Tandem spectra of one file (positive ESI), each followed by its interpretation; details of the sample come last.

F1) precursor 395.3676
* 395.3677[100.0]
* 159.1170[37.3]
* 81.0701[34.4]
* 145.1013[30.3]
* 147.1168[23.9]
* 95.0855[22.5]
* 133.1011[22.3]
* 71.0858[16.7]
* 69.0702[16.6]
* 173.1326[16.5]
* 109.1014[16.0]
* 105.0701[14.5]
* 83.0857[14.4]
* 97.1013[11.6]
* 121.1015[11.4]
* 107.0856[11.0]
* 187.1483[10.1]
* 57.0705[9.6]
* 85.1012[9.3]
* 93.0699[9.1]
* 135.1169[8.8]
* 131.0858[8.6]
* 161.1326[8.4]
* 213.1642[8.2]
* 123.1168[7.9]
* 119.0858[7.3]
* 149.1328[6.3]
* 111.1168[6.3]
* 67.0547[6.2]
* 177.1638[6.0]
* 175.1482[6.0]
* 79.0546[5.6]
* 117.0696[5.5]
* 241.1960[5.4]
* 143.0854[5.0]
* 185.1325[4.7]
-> Composition C29H47+; not identified further. Class: Steroids and steroid derivatives. Retention 430 s.
Assigned peaks: m/z 57.0705 C4H9+; m/z 67.0547 C5H7+; m/z 69.0702 C5H9+; m/z 71.0858 C5H11+; m/z 79.0546 C6H7+; m/z 81.0701 C6H9+; m/z 83.0857 C6H11+; m/z 85.1012 C6H13+; m/z 93.0699 C7H9+; m/z 95.0855 C7H11+; m/z 97.1013 C7H13+; m/z 105.0701 C8H9+; m/z 107.0856 C8H11+; m/z 109.1014 C8H13+; m/z 111.1168 C8H15+; m/z 117.0696 C9H9+; m/z 119.0858 C9H11+; m/z 121.1015 C9H13+; m/z 123.1168 C9H15+; m/z 131.0858 C10H11+; m/z 133.1011 C10H13+; m/z 135.1169 C10H15+; m/z 143.0854 C11H11+; m/z 145.1013 C11H13+; m/z 147.1168 C11H15+; m/z 149.1328 C11H17+; m/z 159.1170 C12H15+; m/z 161.1326 C12H17+; m/z 173.1326 C13H17+; m/z 175.1482 C13H19+; m/z 177.1638 C13H21+; m/z 185.1325 C14H17+; m/z 187.1483 C14H19+; m/z 213.1642 C16H21+; m/z 241.1960 C18H25+; m/z 395.3677 C29H47+ (precursor)

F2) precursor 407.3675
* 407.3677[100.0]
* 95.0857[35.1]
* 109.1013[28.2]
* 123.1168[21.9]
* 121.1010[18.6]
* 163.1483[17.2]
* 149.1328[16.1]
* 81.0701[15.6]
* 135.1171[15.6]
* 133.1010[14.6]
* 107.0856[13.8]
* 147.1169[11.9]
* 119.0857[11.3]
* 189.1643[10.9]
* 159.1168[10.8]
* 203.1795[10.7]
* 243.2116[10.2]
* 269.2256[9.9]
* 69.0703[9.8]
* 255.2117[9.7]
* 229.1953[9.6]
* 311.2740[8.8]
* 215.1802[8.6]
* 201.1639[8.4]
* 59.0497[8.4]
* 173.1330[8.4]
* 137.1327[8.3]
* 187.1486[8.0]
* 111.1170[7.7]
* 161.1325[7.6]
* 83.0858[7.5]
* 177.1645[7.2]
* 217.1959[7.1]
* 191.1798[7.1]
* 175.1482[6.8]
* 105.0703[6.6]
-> Composition C30H47+; not identified further. Retention 433 s.
Assigned peaks: m/z 69.0703 C5H9+; m/z 81.0701 C6H9+; m/z 83.0858 C6H11+; m/z 95.0857 C7H11+; m/z 105.0703 C8H9+; m/z 107.0856 C8H11+; m/z 109.1013 C8H13+; m/z 111.1170 C8H15+; m/z 119.0857 C9H11+; m/z 121.1010 C9H13+; m/z 123.1168 C9H15+; m/z 133.1010 C10H13+; m/z 135.1171 C10H15+; m/z 137.1327 C10H17+; m/z 147.1169 C11H15+; m/z 149.1328 C11H17+; m/z 159.1168 C12H15+; m/z 161.1325 C12H17+; m/z 163.1483 C12H19+; m/z 173.1330 C13H17+; m/z 175.1482 C13H19+; m/z 177.1645 C13H21+; m/z 187.1486 C14H19+; m/z 189.1643 C14H21+; m/z 191.1798 C14H23+; m/z 201.1639 C15H21+; m/z 203.1795 C15H23+; m/z 215.1802 C16H23+; m/z 217.1959 C16H25+; m/z 229.1953 C17H25+; m/z 243.2116 C18H27+; m/z 255.2117 C19H27+; m/z 311.2740 C23H35+ (C7H12 lost); m/z 407.3677 C30H47+ (precursor)

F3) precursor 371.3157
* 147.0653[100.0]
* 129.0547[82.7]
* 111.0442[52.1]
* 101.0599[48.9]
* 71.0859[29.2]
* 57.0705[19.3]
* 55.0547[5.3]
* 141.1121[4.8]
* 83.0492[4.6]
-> C22H42O4, seen as [M+H]+. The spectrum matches Di(2-ethylhexyl) adipate, C(OC(=O)CCCCC(=O)OCC(CC)CCCC)C(CC)CCCC (MSI level 2). (Lipids and lipid-like molecules / Fatty Acyls). Retention 434 s.
Assigned peaks: m/z 55.0547 C4H7+; m/z 57.0705 C4H9+ (piece *CCCC); m/z 71.0859 C5H11+; m/z 83.0492 C5H7O+; m/z 101.0599 C5H9O2+; m/z 111.0442 C6H7O2+; m/z 129.0547 C6H9O3+; m/z 147.0653 C6H11O4+

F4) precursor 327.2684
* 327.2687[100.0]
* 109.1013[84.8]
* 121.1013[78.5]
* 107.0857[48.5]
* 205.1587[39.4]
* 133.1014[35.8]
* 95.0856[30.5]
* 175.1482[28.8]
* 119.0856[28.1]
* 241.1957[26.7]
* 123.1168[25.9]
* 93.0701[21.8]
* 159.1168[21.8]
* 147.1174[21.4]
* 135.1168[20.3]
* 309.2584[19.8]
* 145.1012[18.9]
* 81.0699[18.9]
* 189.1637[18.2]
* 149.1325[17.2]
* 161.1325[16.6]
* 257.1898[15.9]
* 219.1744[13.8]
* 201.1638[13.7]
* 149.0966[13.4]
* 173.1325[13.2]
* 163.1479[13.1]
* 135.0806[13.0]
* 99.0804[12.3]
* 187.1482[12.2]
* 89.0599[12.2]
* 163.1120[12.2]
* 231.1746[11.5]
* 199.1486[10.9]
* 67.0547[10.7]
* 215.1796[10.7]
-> Composition C23H35O+; not identified further. Retention 437 s.
Assigned peaks: m/z 67.0547 C5H7+; m/z 81.0699 C6H9+; m/z 93.0701 C7H9+; m/z 95.0856 C7H11+; m/z 99.0804 C6H11O+; m/z 107.0857 C8H11+; m/z 109.1013 C8H13+; m/z 119.0856 C9H11+; m/z 121.1013 C9H13+; m/z 123.1168 C9H15+; m/z 133.1014 C10H13+; m/z 135.0806 C9H11O+; m/z 135.1168 C10H15+; m/z 145.1012 C11H13+; m/z 147.1174 C11H15+; m/z 149.0966 C10H13O+; m/z 149.1325 C11H17+; m/z 159.1168 C12H15+; m/z 161.1325 C12H17+; m/z 163.1120 C11H15O+; m/z 163.1479 C12H19+; m/z 173.1325 C13H17+; m/z 175.1482 C13H19+; m/z 187.1482 C14H19+; m/z 189.1637 C14H21+; m/z 199.1486 C15H19+; m/z 201.1638 C15H21+; m/z 205.1587 C14H21O+; m/z 215.1796 C16H23+; m/z 219.1744 C15H23O+; m/z 231.1746 C16H23O+ (C7H12 lost); m/z 241.1957 C18H25+ (C5H10O lost); m/z 257.1898 C18H25O+ (C5H10 lost); m/z 309.2584 C23H33+ (H2O lost); m/z 327.2687 C23H35O+ (precursor)

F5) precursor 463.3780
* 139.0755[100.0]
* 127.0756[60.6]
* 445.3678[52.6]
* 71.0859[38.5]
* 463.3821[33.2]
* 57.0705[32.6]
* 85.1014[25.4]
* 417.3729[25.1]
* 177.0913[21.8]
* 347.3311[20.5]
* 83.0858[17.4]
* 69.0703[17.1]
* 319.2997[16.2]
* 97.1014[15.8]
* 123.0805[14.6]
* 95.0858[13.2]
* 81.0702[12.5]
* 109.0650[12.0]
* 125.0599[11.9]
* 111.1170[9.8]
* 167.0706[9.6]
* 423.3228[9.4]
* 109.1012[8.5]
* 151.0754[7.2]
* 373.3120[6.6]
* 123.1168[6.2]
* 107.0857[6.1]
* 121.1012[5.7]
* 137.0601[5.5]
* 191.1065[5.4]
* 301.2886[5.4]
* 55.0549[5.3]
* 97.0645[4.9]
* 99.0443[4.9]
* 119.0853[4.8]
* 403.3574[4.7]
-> Composition C29H51O4+; not identified further. Retention 440 s.
Assigned peaks: m/z 55.0549 C4H7+; m/z 57.0705 C4H9+; m/z 69.0703 C5H9+; m/z 71.0859 C5H11+; m/z 81.0702 C6H9+; m/z 83.0858 C6H11+; m/z 85.1014 C6H13+; m/z 95.0858 C7H11+; m/z 97.0645 C6H9O+; m/z 97.1014 C7H13+; m/z 99.0443 C5H7O2+; m/z 107.0857 C8H11+; m/z 109.0650 C7H9O+; m/z 109.1012 C8H13+; m/z 111.1170 C8H15+; m/z 119.0853 C9H11+; m/z 121.1012 C9H13+; m/z 123.0805 C8H11O+; m/z 123.1168 C9H15+; m/z 125.0599 C7H9O2+; m/z 127.0756 C7H11O2+; m/z 137.0601 C8H9O2+; m/z 139.0755 C8H11O2+; m/z 151.0754 C9H11O2+; m/z 167.0706 C9H11O3+; m/z 177.0913 C11H13O2+; m/z 191.1065 C12H15O2+; m/z 301.2886 C22H37+; m/z 319.2997 C22H39O+; m/z 347.3311 C24H43O+; m/z 373.3120 C25H41O2+ (C4H10O2 lost); m/z 403.3574 C27H47O2+ (C2H4O2 lost); m/z 417.3729 C28H49O2+ (CH2O2 lost); m/z 445.3678 C29H49O3+ (H2O lost); m/z 463.3821 C29H51O4+ (precursor)

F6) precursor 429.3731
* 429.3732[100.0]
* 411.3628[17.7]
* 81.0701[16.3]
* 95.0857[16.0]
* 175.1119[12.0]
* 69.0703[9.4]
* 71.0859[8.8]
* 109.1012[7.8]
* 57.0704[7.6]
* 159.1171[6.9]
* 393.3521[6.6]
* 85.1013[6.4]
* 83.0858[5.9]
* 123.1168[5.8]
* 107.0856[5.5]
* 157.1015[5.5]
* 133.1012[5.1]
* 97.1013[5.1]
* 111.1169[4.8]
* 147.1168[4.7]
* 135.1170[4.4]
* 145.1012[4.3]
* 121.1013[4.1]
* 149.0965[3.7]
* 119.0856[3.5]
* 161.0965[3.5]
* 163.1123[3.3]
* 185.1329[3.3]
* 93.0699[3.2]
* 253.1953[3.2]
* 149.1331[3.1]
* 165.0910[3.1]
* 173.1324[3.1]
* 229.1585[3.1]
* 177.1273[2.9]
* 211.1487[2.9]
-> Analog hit: cholestan-6-oxo-3,5-diol (LMST01010126) | CC(C)CCCC(C)C1CCC2C3CC(=O)C4(O)CC(O)CCC4(C)C3CCC12C | [M+H-H2O]+ | delta +28.0313 | +C2H4. That gives C29H49O2+. Treat the relationship as a lead only. Retention 445 s.
Assigned peaks: m/z 57.0704 C4H9+; m/z 69.0703 C5H9+; m/z 71.0859 C5H11+; m/z 81.0701 C6H9+; m/z 83.0858 C6H11+; m/z 85.1013 C6H13+; m/z 93.0699 C7H9+; m/z 95.0857 C7H11+; m/z 97.1013 C7H13+; m/z 107.0856 C8H11+; m/z 109.1012 C8H13+; m/z 111.1169 C8H15+; m/z 119.0856 C9H11+; m/z 121.1013 C9H13+; m/z 123.1168 C9H15+; m/z 133.1012 C10H13+; m/z 135.1170 C10H15+; m/z 145.1012 C11H13+; m/z 147.1168 C11H15+; m/z 149.0965 C10H13O+; m/z 149.1331 C11H17+; m/z 157.1015 C12H13+; m/z 159.1171 C12H15+; m/z 163.1123 C11H15O+; m/z 173.1324 C13H17+; m/z 175.1119 C12H15O+; m/z 185.1329 C14H17+; m/z 211.1487 C16H19+; m/z 393.3521 C29H45+ (2 H2O lost); m/z 411.3628 C29H47O+ (H2O lost); m/z 429.3732 C29H49O2+ (precursor)

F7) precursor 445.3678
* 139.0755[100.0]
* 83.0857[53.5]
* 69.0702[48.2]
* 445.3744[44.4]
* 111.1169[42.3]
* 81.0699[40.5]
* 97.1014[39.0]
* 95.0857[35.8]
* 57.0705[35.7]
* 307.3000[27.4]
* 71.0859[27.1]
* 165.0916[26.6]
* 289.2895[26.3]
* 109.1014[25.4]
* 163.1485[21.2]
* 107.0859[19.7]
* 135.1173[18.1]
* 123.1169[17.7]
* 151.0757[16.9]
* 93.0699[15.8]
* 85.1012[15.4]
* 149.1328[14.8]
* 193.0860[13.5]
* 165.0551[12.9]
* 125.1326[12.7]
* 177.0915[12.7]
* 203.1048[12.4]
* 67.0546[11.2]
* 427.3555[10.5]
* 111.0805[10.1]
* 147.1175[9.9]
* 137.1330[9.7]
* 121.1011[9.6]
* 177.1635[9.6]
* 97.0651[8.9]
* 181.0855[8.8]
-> Composition C29H49O3+; not identified further. Retention 450 s.
Assigned peaks: m/z 57.0705 C4H9+; m/z 67.0546 C5H7+; m/z 69.0702 C5H9+; m/z 71.0859 C5H11+; m/z 81.0699 C6H9+; m/z 83.0857 C6H11+; m/z 85.1012 C6H13+; m/z 93.0699 C7H9+; m/z 95.0857 C7H11+; m/z 97.0651 C6H9O+; m/z 97.1014 C7H13+; m/z 107.0859 C8H11+; m/z 109.1014 C8H13+; m/z 111.0805 C7H11O+; m/z 111.1169 C8H15+; m/z 121.1011 C9H13+; m/z 123.1169 C9H15+; m/z 125.1326 C9H17+; m/z 135.1173 C10H15+; m/z 137.1330 C10H17+; m/z 139.0755 C8H11O2+; m/z 147.1175 C11H15+; m/z 149.1328 C11H17+; m/z 151.0757 C9H11O2+; m/z 163.1485 C12H19+; m/z 165.0551 C9H9O3+; m/z 165.0916 C10H13O2+; m/z 177.0915 C11H13O2+; m/z 177.1635 C13H21+; m/z 181.0855 C10H13O3+; m/z 193.0860 C11H13O3+; m/z 289.2895 C21H37+; m/z 307.3000 C21H39O+

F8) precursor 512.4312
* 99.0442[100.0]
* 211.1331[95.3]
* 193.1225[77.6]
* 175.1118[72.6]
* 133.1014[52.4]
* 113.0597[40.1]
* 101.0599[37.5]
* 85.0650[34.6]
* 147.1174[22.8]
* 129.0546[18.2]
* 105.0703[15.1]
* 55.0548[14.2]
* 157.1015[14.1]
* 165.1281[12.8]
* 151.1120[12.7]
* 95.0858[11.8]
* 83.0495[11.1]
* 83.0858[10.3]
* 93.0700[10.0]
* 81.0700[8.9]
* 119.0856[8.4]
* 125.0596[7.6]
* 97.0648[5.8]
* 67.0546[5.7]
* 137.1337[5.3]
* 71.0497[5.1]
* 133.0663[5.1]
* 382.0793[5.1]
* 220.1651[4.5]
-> Ion formula probably C30H58NO5+. Retention 451 s.
Assigned peaks: m/z 55.0548 C4H7+; m/z 67.0546 C5H7+; m/z 71.0497 C4H7O+; m/z 81.0700 C6H9+; m/z 83.0495 C5H7O+; m/z 83.0858 C6H11+; m/z 85.0650 C5H9O+; m/z 93.0700 C7H9+; m/z 95.0858 C7H11+; m/z 97.0648 C6H9O+; m/z 99.0442 C5H7O2+; m/z 101.0599 C5H9O2+; m/z 105.0703 C8H9+; m/z 113.0597 C6H9O2+; m/z 119.0856 C9H11+; m/z 125.0596 C7H9O2+; m/z 129.0546 C6H9O3+; m/z 133.1014 C10H13+; m/z 147.1174 C11H15+; m/z 151.1120 C10H15O+; m/z 157.1015 C12H13+; m/z 165.1281 C11H17O+; m/z 175.1118 C12H15O+; m/z 193.1225 C12H17O2+; m/z 211.1331 C12H19O3+

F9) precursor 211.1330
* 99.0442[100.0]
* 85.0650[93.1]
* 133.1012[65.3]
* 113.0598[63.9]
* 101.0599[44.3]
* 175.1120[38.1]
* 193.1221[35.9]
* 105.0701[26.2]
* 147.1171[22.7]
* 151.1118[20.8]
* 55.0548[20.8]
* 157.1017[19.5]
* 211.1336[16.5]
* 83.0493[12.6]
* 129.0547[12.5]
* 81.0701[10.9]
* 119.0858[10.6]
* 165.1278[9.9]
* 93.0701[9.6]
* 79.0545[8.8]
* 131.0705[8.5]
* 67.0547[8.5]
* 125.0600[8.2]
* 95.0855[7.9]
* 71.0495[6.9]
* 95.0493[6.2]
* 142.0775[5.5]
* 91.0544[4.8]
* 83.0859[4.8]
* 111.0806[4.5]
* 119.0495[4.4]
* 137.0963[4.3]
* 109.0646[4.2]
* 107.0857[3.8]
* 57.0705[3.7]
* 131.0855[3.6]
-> Composition C12H19O3+; not identified further. Retention 451 s.
Assigned peaks: m/z 55.0548 C4H7+; m/z 67.0547 C5H7+; m/z 71.0495 C4H7O+; m/z 79.0545 C6H7+; m/z 81.0701 C6H9+; m/z 83.0493 C5H7O+; m/z 83.0859 C6H11+; m/z 85.0650 C5H9O+; m/z 91.0544 C7H7+; m/z 93.0701 C7H9+; m/z 95.0493 C6H7O+; m/z 95.0855 C7H11+; m/z 99.0442 C5H7O2+; m/z 101.0599 C5H9O2+; m/z 105.0701 C8H9+; m/z 109.0646 C7H9O+; m/z 111.0806 C7H11O+; m/z 113.0598 C6H9O2+ (C6H10O lost); m/z 119.0858 C9H11+ (C3H8O3 lost); m/z 125.0600 C7H9O2+ (C5H10O lost); m/z 129.0547 C6H9O3+ (C6H10 lost); m/z 131.0705 C6H11O3+ (C6H8 lost); m/z 133.1012 C10H13+ (C2H6O3 lost); m/z 137.0963 C9H13O+ (C3H6O2 lost); m/z 147.1171 C11H15+ (CH2O2 + H2O lost); m/z 151.1118 C10H15O+ (C2H4O2 lost); m/z 157.1017 C12H13+ (3 H2O lost); m/z 165.1278 C11H17O+ (CH2O2 lost); m/z 175.1120 C12H15O+ (2 H2O lost); m/z 193.1221 C12H17O2+ (H2O lost); m/z 211.1336 C12H19O3+ (precursor)

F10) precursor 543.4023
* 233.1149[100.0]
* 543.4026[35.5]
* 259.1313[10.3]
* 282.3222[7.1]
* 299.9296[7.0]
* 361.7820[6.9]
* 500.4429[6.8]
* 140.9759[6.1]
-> Unassigned. Retention 453 s.

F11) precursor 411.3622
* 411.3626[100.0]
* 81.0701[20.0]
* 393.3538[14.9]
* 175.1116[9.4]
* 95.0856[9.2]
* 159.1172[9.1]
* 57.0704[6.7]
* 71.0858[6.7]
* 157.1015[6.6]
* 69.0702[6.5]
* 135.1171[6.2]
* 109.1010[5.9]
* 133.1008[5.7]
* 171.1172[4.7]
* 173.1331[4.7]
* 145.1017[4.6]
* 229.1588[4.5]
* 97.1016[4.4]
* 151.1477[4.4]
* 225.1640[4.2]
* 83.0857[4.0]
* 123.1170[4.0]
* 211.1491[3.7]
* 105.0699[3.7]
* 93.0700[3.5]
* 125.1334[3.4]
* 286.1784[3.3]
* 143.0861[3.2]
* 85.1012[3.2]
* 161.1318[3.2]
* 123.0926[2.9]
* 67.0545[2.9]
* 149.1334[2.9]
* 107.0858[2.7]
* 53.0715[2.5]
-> Composition C29H47O+; not identified further. Class: Steroids and steroid derivatives. Retention 455 s.
Assigned peaks: m/z 57.0704 C4H9+; m/z 67.0545 C5H7+; m/z 69.0702 C5H9+; m/z 71.0858 C5H11+; m/z 81.0701 C6H9+; m/z 83.0857 C6H11+; m/z 85.1012 C6H13+; m/z 93.0700 C7H9+; m/z 95.0856 C7H11+; m/z 97.1016 C7H13+; m/z 105.0699 C8H9+; m/z 107.0858 C8H11+; m/z 109.1010 C8H13+; m/z 123.1170 C9H15+; m/z 125.1334 C9H17+; m/z 133.1008 C10H13+; m/z 135.1171 C10H15+; m/z 143.0861 C11H11+; m/z 145.1017 C11H13+; m/z 149.1334 C11H17+; m/z 151.1477 C11H19+; m/z 157.1015 C12H13+; m/z 159.1172 C12H15+; m/z 161.1318 C12H17+; m/z 171.1172 C13H15+; m/z 173.1331 C13H17+; m/z 175.1116 C12H15O+; m/z 211.1491 C16H19+; m/z 225.1640 C17H21+; m/z 229.1588 C16H21O+; m/z 411.3626 C29H47O+ (precursor)

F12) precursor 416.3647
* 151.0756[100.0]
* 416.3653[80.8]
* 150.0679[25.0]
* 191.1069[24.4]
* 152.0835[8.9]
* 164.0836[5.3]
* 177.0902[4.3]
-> Not annotated. Retention 471 s.

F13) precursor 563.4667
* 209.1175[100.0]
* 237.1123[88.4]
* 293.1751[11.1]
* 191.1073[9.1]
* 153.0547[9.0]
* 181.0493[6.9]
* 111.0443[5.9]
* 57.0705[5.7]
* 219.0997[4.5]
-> Composition C35H63O5+; not identified further. Retention 490 s.
Assigned peaks: m/z 57.0705 C4H9+; m/z 111.0443 C6H7O2+; m/z 153.0547 C8H9O3+; m/z 181.0493 C9H9O4+; m/z 191.1073 C12H15O2+; m/z 209.1175 C12H17O3+; m/z 237.1123 C13H17O4+; m/z 293.1751 C17H25O4+

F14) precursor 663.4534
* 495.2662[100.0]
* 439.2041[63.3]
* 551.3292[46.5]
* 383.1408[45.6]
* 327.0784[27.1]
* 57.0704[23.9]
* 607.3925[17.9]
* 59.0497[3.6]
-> Not annotated. Retention 499 s.

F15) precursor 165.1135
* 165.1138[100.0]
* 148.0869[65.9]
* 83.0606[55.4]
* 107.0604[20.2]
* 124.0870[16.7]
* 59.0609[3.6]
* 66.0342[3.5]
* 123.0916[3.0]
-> Composition C8H13N4+; not identified further. Retention 613 s.
Assigned peaks: m/z 59.0609 C2H7N2+; m/z 66.0342 C4H4N+ (C4H9N3 lost); m/z 83.0606 C4H7N2+ (C4H6N2 lost); m/z 107.0604 C6H7N2+ (C2H6N2 lost); m/z 123.0916 C7H11N2+ (CH2N2 lost); m/z 124.0870 C6H10N3+ (C2H3N lost); m/z 148.0869 C8H10N3+ (NH3 lost); m/z 165.1138 C8H13N4+ (precursor)

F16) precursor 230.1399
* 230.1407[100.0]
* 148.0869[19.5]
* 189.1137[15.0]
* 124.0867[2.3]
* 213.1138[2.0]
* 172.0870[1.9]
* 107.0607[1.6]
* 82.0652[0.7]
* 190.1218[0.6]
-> Composition C12H16N5+; not identified further. Class: Diazines. Retention 614 s.
Assigned peaks: m/z 107.0607 C6H7N2+; m/z 124.0867 C6H10N3+; m/z 148.0869 C8H10N3+ (C4H6N2 lost); m/z 172.0870 C10H10N3+ (C2H6N2 lost); m/z 189.1137 C10H13N4+ (C2H3N lost); m/z 213.1138 C12H13N4+ (NH3 lost); m/z 230.1407 C12H16N5+ (precursor)

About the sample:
Species: Homo sapiens
MS platform: Q Exactive
Study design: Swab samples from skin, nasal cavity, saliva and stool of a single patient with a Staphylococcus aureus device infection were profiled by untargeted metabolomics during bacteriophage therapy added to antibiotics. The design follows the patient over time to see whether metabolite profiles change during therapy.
Run details: extract: ethanol-water (9:1); treatment: bacteriophage therapy with antibiotics; method: C18 reverse phase, positive ESI, Q Exactive; time: day 33; material: feces swab; clinical group: Staphylococcus aureus device infection
Dataset: Bacteriophage
